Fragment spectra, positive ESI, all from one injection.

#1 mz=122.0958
1. 78.0352 , 58
2. 79.0462 , 60
3. 85.0305 , 42
4. 95.0501 , 51
5. 99.8607 , 51
6. 105.0208 , 62
7. 105.0700 , 1000 [C8H9+ (loss of NH3)]
8. 107.0133 , 49
9. 109.0399 , 38
10. 113.9575 , 42
11. 122.0922 , 71
Identity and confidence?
Ion formula C8H12N+; adduct and structure open. (p = 0.96). Observed at 138 s.

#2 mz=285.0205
1. 92.0490 , 66 [C6H6N+ (piece *c1ccc(N)cc1)]
2. 108.0438 , 160 [C6H6NO+ (loss of C4H4ClN3OS)]
3. 130.0158 , 35
4. 132.0152 , 13
5. 156.0113 , 1000 [C6H6NO2S+ (piece *S(=O)(=O)c1ccc(N)cc1)]
6. 157.0130 , 53
7. 158.0058 , 23
8. 285.0213 , 185 [precursor]
Identity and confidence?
Sulfachloropyridazine, Nc1ccc(S(=O)(=O)Nc2ccc(Cl)nn2)cc1; C10H9ClN4O2S, [M+H]+. No standard was run. Class: Benzene and substituted derivatives. (p = 0.91). Observed at 149 s.
Possible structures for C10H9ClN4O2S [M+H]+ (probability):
Sulfachloropyridazine, Nc1ccc(S(=O)(=O)Nc2ccc(Cl)nn2)cc1 0.91
Sulfaclozine, Nc1ccc(S(=O)(=O)Nc2cncc(Cl)n2)cc1 0.04
something else 0.05

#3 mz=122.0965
1. 77.0387 , 86 [C6H5+ (loss of C2H7N)]
2. 78.9738 , 110
3. 88.9562 , 53
4. 105.0694 , 1000 [C8H9+ (loss of NH3)]
5. 106.0738 , 258
6. 114.9674 , 100
What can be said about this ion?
Ion formula C8H12N+; adduct and structure open. (p = 1.00). Observed at 168 s.

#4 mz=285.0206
1. 79.0150 , 14
2. 92.0484 , 132 [C6H6N+ (loss of C4H4ClN3O2S)]
3. 96.0436 , 28
4. 108.0432 , 321 [C6H6NO+ (loss of C4H4ClN3OS)]
5. 110.0589 , 15 [C6H8NO+ (loss of C4H2ClN3OS)]
6. 130.0163 , 37 [C4H5ClN3+ (loss of C6H5NO2S)]
7. 132.0114 , 12
8. 156.0106 , 1000 [C6H6NO2S+ (loss of C4H4ClN3)]
9. 157.0117 , 76
10. 158.0112 , 14
11. 211.1169 , 11
12. 261.0471 , 16
13. 285.0214 , 166 [precursor]
Identity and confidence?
C10H9ClN4O2S, seen as [M+H]+. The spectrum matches Sulfachloropyridazine, Nc1ccc(S(=O)(=O)Nc2ccc(Cl)nn2)cc1 (MSI level 2). The spectrum does not separate it from Sulfaclozine (Nc1ccc(S(=O)(=O)Nc2cncc(Cl)n2)cc1). Belongs to Benzene and substituted derivatives. Observed at 152 s.

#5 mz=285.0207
1. 92.0491 , 118 [C6H6N+ (loss of C4H4ClN3O2S)]
2. 96.0434 , 14
3. 108.0440 , 272 [C6H6NO+ (loss of C4H4ClN3OS)]
4. 109.0488 , 21
5. 110.0582 , 11
6. 130.0152 , 38 [C4H5ClN3+ (loss of C6H5NO2S)]
7. 156.0109 , 1000 [C6H6NO2S+ (loss of C4H4ClN3)]
8. 157.0145 , 68
9. 158.0070 , 25
10. 285.0208 , 205 [precursor]
What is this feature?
Putatively Sulfachloropyridazine (C10H9ClN4O2S, [M+H]+): Nc1ccc(S(=O)(=O)Nc2ccc(Cl)nn2)cc1 The spectrum does not separate it from Sulfaclozine (Nc1ccc(S(=O)(=O)Nc2cncc(Cl)n2)cc1). Compound class: Benzene and substituted derivatives. Observed at 151 s.

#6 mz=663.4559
1. 251.0427 , 354
2. 327.0793 , 782
3. 328.0777 , 195
4. 383.1423 , 327 [C22H24O4P+]
5. 384.1509 , 138
6. 439.2046 , 996 [C26H32O4P+]
7. 440.2104 , 396
8. 495.2674 , 892 [C30H40O4P+ (loss of C12H24)]
9. 496.2704 , 325
10. 551.3237 , 303
11. 607.3915 , 1000 [C38H56O4P+ (loss of C4H8)]
12. 608.3919 , 258
13. 609.4022 , 104 [C38H58O4P+ (loss of C4H6)]
14. 663.4539 , 825 [precursor]
Which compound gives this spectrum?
[M+H]+ of C42H63O4P. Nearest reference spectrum Tris(2,4-di-tert-butylphenyl)phosphate, CC(C)(C)c1ccc(OP(=O)(Oc2ccc(C(C)(C)C)cc2C(C)(C)C)Oc2ccc(C(C)(C)C)cc2C(C)(C)C)c(C(C)(C)C)c1; the fit is partial, so an isomer is as likely. Belongs to Organic phosphoric acids and derivatives. Observed at 573 s.

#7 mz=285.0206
1. 79.0110 , 13
2. 80.0478 , 21
3. 83.0871 , 13
4. 85.0291 , 14
5. 92.0497 , 61 [C6H6N+ (loss of C4H4ClN3O2S)]
6. 108.0454 , 199
7. 110.0629 , 11
8. 130.0162 , 59 [C4H5ClN3+ (loss of C6H5NO2S)]
9. 135.1160 , 11
10. 156.0112 , 1000 [C6H6NO2S+ (loss of C4H4ClN3)]
11. 157.0140 , 65
12. 184.0764 , 11
13. 201.0318 , 13
14. 285.0214 , 235 [precursor]
Which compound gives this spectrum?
Sulfachloropyridazine, C10H9ClN4O2S, [M+H]+, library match (level 2). SMILES Nc1ccc(S(=O)(=O)Nc2ccc(Cl)nn2)cc1 The isomer Sulfaclozine (Nc1ccc(S(=O)(=O)Nc2cncc(Cl)n2)cc1) fits about as well. Belongs to Benzenoids > Benzene and substituted derivatives. Observed at 153 s.

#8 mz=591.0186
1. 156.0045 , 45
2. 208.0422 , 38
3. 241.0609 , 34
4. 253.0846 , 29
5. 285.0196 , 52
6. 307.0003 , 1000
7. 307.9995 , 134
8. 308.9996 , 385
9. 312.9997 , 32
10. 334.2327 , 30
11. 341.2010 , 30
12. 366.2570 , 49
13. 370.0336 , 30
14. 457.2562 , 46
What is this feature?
Ion formula C20H18Cl2N8NaO4S2+; adduct and structure open. Class: Benzene and substituted derivatives. (p = 0.97). Observed at 149 s.

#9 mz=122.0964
1. 79.0163 , 161
2. 79.0444 , 91
3. 88.0214 , 274
4. 97.0253 , 165
5. 97.9169 , 70
6. 104.0608 , 52
7. 105.0695 , 1000 [C8H9+ (loss of NH3)]
8. 106.0765 , 204 [C8H10+•]
9. 109.0190 , 139
10. 122.0933 , 178
Annotation?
Ion formula C8H12N+; adduct and structure open. Class: Benzene and substituted derivatives. (p = 1.00). Observed at 41 s.

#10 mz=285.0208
1. 79.0167 , 12
2. 92.0493 , 95 [C6H6N+ (piece *c1ccc(N)cc1)]
3. 96.0442 , 11
4. 108.0439 , 268 [C6H6NO+ (loss of C4H4ClN3OS)]
5. 109.0424 , 11
6. 130.0140 , 37
7. 132.0118 , 17
8. 156.0108 , 1000 [C6H6NO2S+ (piece *S(=O)(=O)c1ccc(N)cc1)]
9. 157.0138 , 85
10. 158.0083 , 24
11. 285.0209 , 221 [precursor]
What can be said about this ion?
Sulfachloropyridazine, Nc1ccc(S(=O)(=O)Nc2ccc(Cl)nn2)cc1; C10H9ClN4O2S, [M+H]+. No standard was run. Class: Benzene and substituted derivatives. (p = 0.91). Observed at 150 s.
Possible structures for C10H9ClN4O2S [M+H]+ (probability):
Sulfachloropyridazine, Nc1ccc(S(=O)(=O)Nc2ccc(Cl)nn2)cc1 0.91
Sulfaclozine, Nc1ccc(S(=O)(=O)Nc2cncc(Cl)n2)cc1 0.04
something else 0.05

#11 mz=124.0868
1. 79.0547 , 6
2. 83.0593 , 51 [C4H7N2+ (loss of C2H3N)]
3. 97.0653 , 6
4. 106.0714 , 30
5. 107.0589 , 10 [C6H7N2+ (loss of NH3)]
6. 108.0533 , 7
7. 122.0657 , 7
8. 124.0862 , 1000 [precursor]
Identity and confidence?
Ion formula C6H10N3+; adduct and structure open. (p = 1.00). Observed at 523 s.

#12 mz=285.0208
1. 92.0487 , 67 [C6H6N+ (piece *c1ccc(N)cc1)]
2. 108.0439 , 153 [C6H6NO+ (loss of C4H4ClN3OS)]
3. 130.0172 , 22
4. 156.0113 , 1000 [C6H6NO2S+ (piece *S(=O)(=O)c1ccc(N)cc1)]
5. 157.0148 , 72
6. 158.0091 , 15
7. 285.0211 , 190 [precursor]
Identity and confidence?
Sulfachloropyridazine, Nc1ccc(S(=O)(=O)Nc2ccc(Cl)nn2)cc1; C10H9ClN4O2S, [M+H]+. No standard was run. Class: Benzene and substituted derivatives. (p = 0.91). Observed at 147 s.
Possible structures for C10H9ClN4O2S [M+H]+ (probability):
Sulfachloropyridazine, Nc1ccc(S(=O)(=O)Nc2ccc(Cl)nn2)cc1 0.91
Sulfaclozine, Nc1ccc(S(=O)(=O)Nc2cncc(Cl)n2)cc1 0.04
something else 0.05

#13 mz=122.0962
1. 79.0170 , 103
2. 79.0541 , 80 [C6H7+ (loss of C2H5N)]
3. 88.0691 , 77
4. 105.0699 , 1000 [C8H9+ (loss of NH3)]
5. 106.0755 , 45
6. 113.9677 , 122
7. 122.0965 , 202 [precursor]
Which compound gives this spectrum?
Ion formula C8H12N+; adduct and structure open. (p = 0.99). Observed at 42 s.

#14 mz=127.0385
1. 80.0534 , 25
2. 81.0337 , 24 [C5H5O+ (loss of CH2O2)]
3. 82.0652 , 19
4. 84.9596 , 168
5. 108.0448 , 74
6. 109.0286 , 319 [C6H5O2+ (loss of H2O)]
7. 109.9994 , 23
8. 110.0297 , 18
9. 110.9972 , 25
10. 118.9369 , 18
11. 127.0391 , 1000 [precursor]
Identity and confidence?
Ion formula C6H7O3+; adduct and structure open. (p = 0.92). Observed at 99 s.

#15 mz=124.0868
1. 83.0606 , 40 [C4H7N2+ (loss of C2H3N)]
2. 106.0724 , 10
3. 107.0626 , 13
4. 115.9660 , 7
5. 124.0870 , 1000 [precursor]
What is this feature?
Ion formula C6H10N3+; adduct and structure open. (p = 1.00). Observed at 587 s.

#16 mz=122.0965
1. 79.0191 , 89
2. 79.0545 , 96 [C6H7+ (loss of C2H5N)]
3. 88.0260 , 161
4. 90.9913 , 86
5. 105.0695 , 1000 [C8H9+ (loss of NH3)]
6. 106.0733 , 44
7. 108.9575 , 55
8. 109.9435 , 62
9. 113.9672 , 52
10. 122.0982 , 122
Annotation?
Ion formula C8H12N+; adduct and structure open. Class: Benzene and substituted derivatives. (p = 1.00). Observed at 259 s.

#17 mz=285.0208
1. 92.0492 , 77 [C6H6N+ (piece *c1ccc(N)cc1)]
2. 108.0438 , 249 [C6H6NO+ (loss of C4H4ClN3OS)]
3. 109.0475 , 11
4. 130.0149 , 34
5. 132.0147 , 14
6. 156.0111 , 1000 [C6H6NO2S+ (piece *S(=O)(=O)c1ccc(N)cc1)]
7. 157.0150 , 73
8. 158.0041 , 36
9. 285.0196 , 198 [precursor]
What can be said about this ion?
Sulfachloropyridazine, Nc1ccc(S(=O)(=O)Nc2ccc(Cl)nn2)cc1; C10H9ClN4O2S, [M+H]+. No standard was run. Class: Benzene and substituted derivatives. (p = 0.91). Observed at 146 s.
Possible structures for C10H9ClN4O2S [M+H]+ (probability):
Sulfachloropyridazine, Nc1ccc(S(=O)(=O)Nc2ccc(Cl)nn2)cc1 0.91
Sulfaclozine, Nc1ccc(S(=O)(=O)Nc2cncc(Cl)n2)cc1 0.04
something else 0.05

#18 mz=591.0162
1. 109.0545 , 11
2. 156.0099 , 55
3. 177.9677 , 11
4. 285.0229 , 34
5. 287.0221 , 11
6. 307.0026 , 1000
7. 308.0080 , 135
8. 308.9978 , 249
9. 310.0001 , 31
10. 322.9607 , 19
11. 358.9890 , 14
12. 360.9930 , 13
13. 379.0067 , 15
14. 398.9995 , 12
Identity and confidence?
Ion formula C20H18Cl2N8NaO4S2+; adduct and structure open. Class: Benzene and substituted derivatives. (p = 0.97). Observed at 150 s.

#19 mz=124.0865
1. 80.0501 , 10 [C5H6N+ (loss of CH4N2)]
2. 83.0595 , 31 [C4H7N2+ (loss of C2H3N)]
3. 88.0669 , 8
4. 108.0800 , 14
5. 124.0860 , 1000 [precursor]
Best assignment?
Ion formula C6H10N3+; adduct and structure open. (p = 0.99). Observed at 492 s.

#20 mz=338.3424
1. 83.0846 , 117 [C6H11+]
2. 85.1024 , 78
3. 95.0856 , 89 [C7H11+]
4. 97.1002 , 88 [C7H13+]
5. 100.0770 , 61
6. 114.0901 , 75 [C6H12NO+]
7. 142.1236 , 74
8. 170.1516 , 98
9. 198.1810 , 57
10. 212.1994 , 59 [C13H26NO+ (loss of C9H18)]
11. 303.3070 , 173
12. 321.3137 , 254 [C22H41O+ (loss of NH3)]
13. 322.3145 , 55
14. 338.3427 , 1000 [precursor]
What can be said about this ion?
Ion C22H44NO+, likely [M+H]+ of C22H43NO; structure open. Class: Fatty Acyls. (p = 0.96). Observed at 465 s.

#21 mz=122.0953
1. 79.0187 , 168
2. 99.9496 , 49
3. 105.0704 , 1000 [C8H9+ (loss of NH3)]
4. 107.9460 , 61
5. 115.9426 , 83
6. 122.0966 , 248 [precursor]
Best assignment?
Ion formula C8H12N+; adduct and structure open. (p = 1.00). Observed at 273 s.

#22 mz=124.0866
1. 80.0486 , 6 [C5H6N+ (loss of CH4N2)]
2. 81.0693 , 6
3. 83.0597 , 34 [C4H7N2+ (loss of C2H3N)]
4. 84.0437 , 12
5. 84.0678 , 8
6. 98.0891 , 8
7. 106.0730 , 14
8. 107.0594 , 14 [C6H7N2+ (loss of NH3)]
9. 122.0944 , 5
10. 124.0865 , 1000 [precursor]
What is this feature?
Ion formula C6H10N3+; adduct and structure open. (p = 1.00). Observed at 535 s.

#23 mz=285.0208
1. 92.0492 , 98 [C6H6N+ (piece *c1ccc(N)cc1)]
2. 108.0442 , 189 [C6H6NO+ (loss of C4H4ClN3OS)]
3. 109.0457 , 18
4. 130.0165 , 43 [C4H5ClN3+ (piece *Nc1ccc(Cl)nn1)]
5. 156.0114 , 1000 [C6H6NO2S+ (piece *S(=O)(=O)c1ccc(N)cc1)]
6. 157.0130 , 63
7. 158.0082 , 21
8. 285.0203 , 216 [precursor]
Identity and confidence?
Sulfachloropyridazine, Nc1ccc(S(=O)(=O)Nc2ccc(Cl)nn2)cc1; C10H9ClN4O2S, [M+H]+. No standard was run. Class: Benzene and substituted derivatives. (p = 0.91). Observed at 146 s.
Possible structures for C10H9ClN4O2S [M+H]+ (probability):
Sulfachloropyridazine, Nc1ccc(S(=O)(=O)Nc2ccc(Cl)nn2)cc1 0.91
Sulfaclozine, Nc1ccc(S(=O)(=O)Nc2cncc(Cl)n2)cc1 0.04
something else 0.05

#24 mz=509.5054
1. 225.2284 , 102
2. 226.2159 , 371 [C14H28NO+]
3. 243.2436 , 253 [C14H31N2O+]
4. 253.2639 , 188 [C16H33N2+]
5. 254.2484 , 951 [C16H32NO+]
6. 271.2756 , 681 [C16H35N2O+]
7. 281.2979 , 242
8. 282.2789 , 1000 [C18H36NO+]
9. 283.2835 , 131
10. 299.3051 , 691 [C18H39N2O+]
11. 300.3137 , 167
12. 310.3068 , 153
13. 311.3198 , 97
14. 509.5063 , 647 [precursor]
Annotation?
Ion C32H65N2O2+, likely [M+H]+ of C32H64N2O2; structure open. Class: Fatty Acyls. (p = 0.93). Observed at 559 s.
Possible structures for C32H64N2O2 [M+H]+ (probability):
N-[2-(tetradecanoylamino)ethyl]hexadecanamide, CCCCCCCCCCCCCCCC(=O)NCCNC(=O)CCCCCCCCCCCCC 0.50
something else 0.50

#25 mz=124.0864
1. 82.0647 , 21 [C5H8N+ (loss of CH2N2)]
2. 83.0584 , 19
3. 97.0749 , 19 [C5H9N2+ (loss of HCN)]
4. 106.0741 , 11
5. 107.0601 , 45 [C6H7N2+ (loss of NH3)]
6. 115.9330 , 16
7. 124.0865 , 1000 [precursor]
Which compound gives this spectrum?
Ion formula C6H10N3+; adduct and structure open. (p = 1.00). Observed at 477 s.

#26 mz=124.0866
1. 83.0597 , 39 [C4H7N2+ (loss of C2H3N)]
2. 84.0462 , 13
3. 106.0660 , 11
4. 107.0598 , 10 [C6H7N2+ (loss of NH3)]
5. 113.9634 , 7
6. 124.0865 , 1000 [precursor]
What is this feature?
Ion formula C6H10N3+; adduct and structure open. (p = 1.00). Observed at 497 s.

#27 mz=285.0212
1. 80.0494 , 15
2. 92.0491 , 128 [C6H6N+ (loss of C4H4ClN3O2S)]
3. 108.0438 , 254 [C6H6NO+ (loss of C4H4ClN3OS)]
4. 109.0470 , 14
5. 110.0605 , 15 [C6H8NO+ (loss of C4H2ClN3OS)]
6. 130.0176 , 42
7. 132.0166 , 11
8. 156.0112 , 1000 [C6H6NO2S+ (loss of C4H4ClN3)]
9. 157.0138 , 77
10. 158.0075 , 19
11. 285.0211 , 215 [precursor]
Best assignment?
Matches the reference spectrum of Sulfachloropyridazine. Formula C10H9ClN4O2S, ion [M+H]+, structure Nc1ccc(S(=O)(=O)Nc2ccc(Cl)nn2)cc1. The spectrum does not separate it from Sulfaclozine (Nc1ccc(S(=O)(=O)Nc2cncc(Cl)n2)cc1). Compound class: Benzenoids / Benzene and substituted derivatives. Observed at 151 s.

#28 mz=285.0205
1. 92.0490 , 65 [C6H6N+ (piece *c1ccc(N)cc1)]
2. 108.0441 , 209 [C6H6NO+ (loss of C4H4ClN3OS)]
3. 109.0485 , 14
4. 130.0166 , 38
5. 156.0115 , 1000 [C6H6NO2S+ (piece *S(=O)(=O)c1ccc(N)cc1)]
6. 157.0148 , 61
7. 158.0091 , 24
8. 285.0222 , 206 [precursor]
What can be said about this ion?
Sulfachloropyridazine, Nc1ccc(S(=O)(=O)Nc2ccc(Cl)nn2)cc1; C10H9ClN4O2S, [M+H]+. No standard was run. Class: Benzene and substituted derivatives. (p = 0.91). Observed at 149 s.
Possible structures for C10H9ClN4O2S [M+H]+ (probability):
Sulfachloropyridazine, Nc1ccc(S(=O)(=O)Nc2ccc(Cl)nn2)cc1 0.91
Sulfaclozine, Nc1ccc(S(=O)(=O)Nc2cncc(Cl)n2)cc1 0.04
something else 0.05

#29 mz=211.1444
1. 86.0956 , 323 [C5H12N+ (loss of C6H7NO2)]
2. 98.0600 , 188 [C5H8NO+ (loss of C6H11NO)]
3. 123.0372 , 56
4. 140.1364 , 53
5. 154.0739 , 89 [C7H10N2O2+•]
6. 155.0780 , 76
7. 181.0779 , 63
8. 183.1482 , 69 [C10H19N2O+ (loss of CO)]
9. 185.1640 , 83
10. 187.0463 , 79
11. 192.1145 , 129
12. 211.1448 , 1000 [precursor]
What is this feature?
Ion C11H19N2O2+, likely [M+H]+ of C11H18N2O2; structure open. Class: Carboxylic acids and derivatives. (p = 0.93). Observed at 435 s.
Possible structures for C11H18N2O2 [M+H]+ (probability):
Cyclo(proline-leucine), CC(C)CC1NC(=O)C2CCCN2C1=O 0.29
CCCCC1NC(=O)C2CCCN2C1=O 0.04
something else 0.67

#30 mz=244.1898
1. 91.0417 , 103 [C6H5N+•]
2. 99.0737 , 103
3. 120.0798 , 118 [C8H10N+ (loss of C5H16O3)]
4. 132.0428 , 94
5. 154.0736 , 150
6. 160.9879 , 94
7. 162.0192 , 94
8. 163.1452 , 115
9. 180.9789 , 91
10. 181.1665 , 150
11. 198.1821 , 100
12. 226.1811 , 1000 [C13H24NO2+ (loss of H2O)]
13. 227.1582 , 153
14. 227.1844 , 313
Identity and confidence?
Ion formula C13H26NO3+; adduct and structure open. (p = 0.97). Observed at 188 s.

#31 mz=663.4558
1. 251.0498 , 341
2. 307.1151 , 245
3. 327.0774 , 799
4. 328.0768 , 280
5. 383.1407 , 436 [C22H24O4P+]
6. 384.1492 , 242 [C22H25O4P+•]
7. 439.2047 , 1000 [C26H32O4P+]
8. 440.2079 , 388
9. 495.2640 , 812 [C30H40O4P+ (loss of C12H24)]
10. 496.2749 , 217 [C30H41O4P+•]
11. 551.3318 , 357
12. 607.3910 , 809 [C38H56O4P+ (loss of C4H8)]
13. 608.3991 , 436 [C38H57O4P+•]
14. 663.4576 , 751 [precursor]
Which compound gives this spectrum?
Tentative: Tris(2,4-di-tert-butylphenyl)phosphate (C42H63O4P, [M+H]+), CC(C)(C)c1ccc(OP(=O)(Oc2ccc(C(C)(C)C)cc2C(C)(C)C)Oc2ccc(C(C)(C)C)cc2C(C)(C)C)c(C(C)(C)C)c1, or a close isomer. Belongs to Organic acids and derivatives > Organic phosphoric acids and derivatives. Observed at 574 s.

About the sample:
Acquired on: maXis
Study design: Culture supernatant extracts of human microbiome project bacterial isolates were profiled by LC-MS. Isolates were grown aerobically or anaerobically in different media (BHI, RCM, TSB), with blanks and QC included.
Run type: blank
Method: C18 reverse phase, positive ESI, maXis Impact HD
Dataset: HMP cultures full set
Accession: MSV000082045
